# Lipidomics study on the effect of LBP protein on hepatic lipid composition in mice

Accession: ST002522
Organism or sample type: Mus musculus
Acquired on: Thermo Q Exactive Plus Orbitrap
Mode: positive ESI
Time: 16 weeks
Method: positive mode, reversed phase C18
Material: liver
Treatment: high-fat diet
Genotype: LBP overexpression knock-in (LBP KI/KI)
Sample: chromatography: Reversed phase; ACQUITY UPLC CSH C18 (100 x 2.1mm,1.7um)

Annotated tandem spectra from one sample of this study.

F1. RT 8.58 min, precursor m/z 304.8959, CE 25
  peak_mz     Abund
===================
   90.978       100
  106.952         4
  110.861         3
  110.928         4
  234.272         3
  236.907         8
Not annotated.

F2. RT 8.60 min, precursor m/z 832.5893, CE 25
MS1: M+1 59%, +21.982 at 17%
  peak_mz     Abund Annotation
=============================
   86.097         5 C5H12N+
  125.001         3
  184.074       100 C5H15NO4P+
  207.999         3
  832.600         4 C48H83NO8P+ (precursor)
Fragments are those of a phosphatidylcholine. Mass fits PC 40:7, C48H82NO8P, as [M+H]+.

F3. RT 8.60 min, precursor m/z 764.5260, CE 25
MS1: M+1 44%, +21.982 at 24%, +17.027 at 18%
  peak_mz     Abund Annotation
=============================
   81.071        11   C6H9+
   91.055         5   C7H7+
   95.087         9  C7H11+
  102.129         6 C6H16N+
  107.086         5  C8H11+
  109.102         6  C8H13+
  119.086         7  C9H11+
  203.180         7
  337.275        39 C21H37O3+
  623.506       100
Level 3: PE 38:6 | C43H74NO8P | [M+H]+.

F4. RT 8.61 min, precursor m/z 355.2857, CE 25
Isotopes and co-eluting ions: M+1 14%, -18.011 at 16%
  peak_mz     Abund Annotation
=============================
   81.071        23   C6H9+
   83.087        27  C6H11+
   95.086        32  C7H11+
   97.102        17  C7H13+
  109.102        35  C8H13+
  123.118        20  C9H15+
  137.133        14 C10H17+
  245.227        18
  263.238        15 C18H31O+
  355.286       100 C21H39O4+ (precursor)
Ion formula C21H39O4+; adduct and structure open. May be an in-source fragment.

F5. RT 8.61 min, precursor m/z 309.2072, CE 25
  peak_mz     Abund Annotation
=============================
   90.978        74
  123.081        20 C8H11O+
  165.092        23 C10H13O2+
  245.191        32
  249.188        26 C16H25O2+
  263.203        21 C17H27O2+
  273.187        38 C18H25O2+
  277.218        70
  291.197       100 C18H27O3+
  309.207        37 C18H29O4+ (precursor)
Ion formula C18H29O4+; adduct and structure open.

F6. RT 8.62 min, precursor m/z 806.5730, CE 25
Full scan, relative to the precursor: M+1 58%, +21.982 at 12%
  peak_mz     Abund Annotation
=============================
   86.097         5 C5H12N+
  125.001         3
  184.074       100 C5H15NO4P+
  806.579         5 C46H81NO8P+ (precursor)
Lipid PC 38:6 (C46H80NO8P, [M+H]+); chains and positions are not fixed.

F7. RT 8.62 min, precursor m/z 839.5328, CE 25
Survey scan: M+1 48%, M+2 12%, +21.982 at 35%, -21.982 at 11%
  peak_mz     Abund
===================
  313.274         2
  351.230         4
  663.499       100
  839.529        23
Unassigned.

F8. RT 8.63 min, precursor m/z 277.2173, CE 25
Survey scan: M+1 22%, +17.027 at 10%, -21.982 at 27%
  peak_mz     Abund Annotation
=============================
   93.071         8   C7H9+
  119.086        11  C9H11+
  121.102         9  C9H13+
  133.102        13 C10H13+
  135.118        10 C10H15+
  165.092         9 C10H13O2+
  231.212        20 C17H27+
  249.223        12 C17H29O+
  259.205        16
  277.217       100 C18H29O2+ (precursor)
Ion formula C18H29O2+; adduct and structure open.

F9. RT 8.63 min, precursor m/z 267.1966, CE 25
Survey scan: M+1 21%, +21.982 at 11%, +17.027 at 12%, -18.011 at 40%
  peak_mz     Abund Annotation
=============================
   81.071        22   C6H9+
   95.086        31  C7H11+
  123.081        14 C8H11O+
  133.102        16 C10H13+
  147.117        16 C11H15+
  203.182        15 C15H23+
  221.192        15 C15H25O+
  239.202        22
  249.186        94 C16H25O2+
  267.197       100 C16H27O3+ (precursor)
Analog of FA 18:2;O; mass difference -30.0470, -C2H6. Likely C16H26O3, observed as [M+H]+. The link is tentative.

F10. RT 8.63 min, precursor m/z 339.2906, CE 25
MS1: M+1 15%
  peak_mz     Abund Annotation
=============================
   81.071        18   C6H9+
   83.086        16  C6H11+
   95.086        34  C7H11+
   97.102        12  C7H13+
  109.102        17  C8H13+
  121.102        19  C9H13+
  135.117        13 C10H15+
  168.034        12
  279.233        36 C18H31O2+
  339.292       100 C21H39O3+ (precursor)
Ion formula C21H39O3+; adduct and structure open.

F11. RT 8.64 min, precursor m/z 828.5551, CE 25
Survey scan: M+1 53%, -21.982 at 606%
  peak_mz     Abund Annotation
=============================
   86.097        15 C5H12N+
  146.982        28 C2H5NaO4P+
  513.240         3
  623.506        11
  645.487       100
  769.481        45
  828.554        34 C46H80NNaO8P+ (precursor)
Likely formula C46H80NO8P ([M+Na]+, ion C46H80NNaO8P+).

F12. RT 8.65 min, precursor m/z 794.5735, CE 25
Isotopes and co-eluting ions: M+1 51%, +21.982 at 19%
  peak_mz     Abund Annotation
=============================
   86.097         7 C5H12N+
  125.001         2
  162.956        10
  184.074       100 C5H15NO4P+
  735.439        12
Ion formula C45H81NO8P+; adduct and structure open.

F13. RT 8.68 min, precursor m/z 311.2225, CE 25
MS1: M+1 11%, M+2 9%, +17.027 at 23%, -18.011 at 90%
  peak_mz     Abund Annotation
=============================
   81.071        71   C6H9+
   95.086        74  C7H11+
  109.102        42  C8H13+
  121.102        41  C9H13+
  135.118        35 C10H15+
  247.206        35
  275.202       100 C18H27O2+
  279.231        60
  293.212        91 C18H29O3+
  311.223        32 C18H31O4+ (precursor)
Ion formula C18H31O4+; adduct and structure open.

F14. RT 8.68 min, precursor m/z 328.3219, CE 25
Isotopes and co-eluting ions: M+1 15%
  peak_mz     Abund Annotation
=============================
   90.092        13 C4H12NO+
   95.086         5  C7H11+
  109.102         3  C8H13+
  208.215         4
  248.750         3
  275.202         6
  283.265        39 C18H35O2+
  293.213         7
  311.223         5
  328.322       100 C20H42NO2+ (precursor)
Ion formula C20H42NO2+; adduct and structure open.
Structure candidates for C20H41NO2 [M+H]+, most likely first: 0.25 2-(dimethylamino)ethyl hexadecanoate, CCCCCCCCCCCCCCCC(=O)OCCN(C)C; 0.07 1-(dimethylamino)ethyl hexadecanoate, CCCCCCCCCCCCCCCC(=O)OC(C)N(C)C; 0.06 N-ethyl-N-(2-hydroxyethyl)hexadecanamide, CCCCCCCCCCCCCCCC(=O)N(CC)CCO; 0.62 none of these

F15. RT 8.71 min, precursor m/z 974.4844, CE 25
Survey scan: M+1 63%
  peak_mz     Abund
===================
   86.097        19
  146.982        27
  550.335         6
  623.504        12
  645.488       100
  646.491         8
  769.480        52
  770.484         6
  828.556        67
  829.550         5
No confident match or formula.

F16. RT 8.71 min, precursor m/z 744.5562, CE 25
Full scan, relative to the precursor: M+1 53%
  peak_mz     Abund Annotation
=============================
   86.097         4 C5H12N+
  184.074       100 C5H15NO4P+
  744.556         5 C41H79NO8P+ (precursor)
Likely formula C41H78NO8P ([M+H]+, ion C41H79NO8P+).

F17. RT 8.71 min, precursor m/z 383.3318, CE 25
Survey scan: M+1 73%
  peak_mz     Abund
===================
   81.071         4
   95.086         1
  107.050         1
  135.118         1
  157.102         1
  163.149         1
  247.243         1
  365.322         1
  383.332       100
No annotation.

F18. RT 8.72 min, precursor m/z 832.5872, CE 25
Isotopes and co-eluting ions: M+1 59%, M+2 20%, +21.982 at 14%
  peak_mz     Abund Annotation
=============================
   86.097         5 C5H12N+
  125.001         3
  184.074       100 C5H15NO4P+
  832.586         6 C48H83NO8P+ (precursor)
Likely formula C48H82NO8P ([M+H]+, ion C48H83NO8P+).

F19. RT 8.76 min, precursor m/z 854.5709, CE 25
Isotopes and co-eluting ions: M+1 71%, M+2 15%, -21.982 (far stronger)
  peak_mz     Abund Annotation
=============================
   86.097        14 C5H12N+
  146.982        27 C2H5NaO4P+
  513.240         3
  649.522        10
  671.504       100 C36H73NaO7P+
  795.497        42
  854.570        31 C48H82NNaO8P+ (precursor)
Likely formula C48H82NO8P ([M+Na]+, ion C48H82NNaO8P+).

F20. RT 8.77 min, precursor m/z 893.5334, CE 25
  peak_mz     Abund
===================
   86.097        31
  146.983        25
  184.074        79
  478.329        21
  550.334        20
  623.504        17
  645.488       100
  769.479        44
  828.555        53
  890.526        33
No annotation.
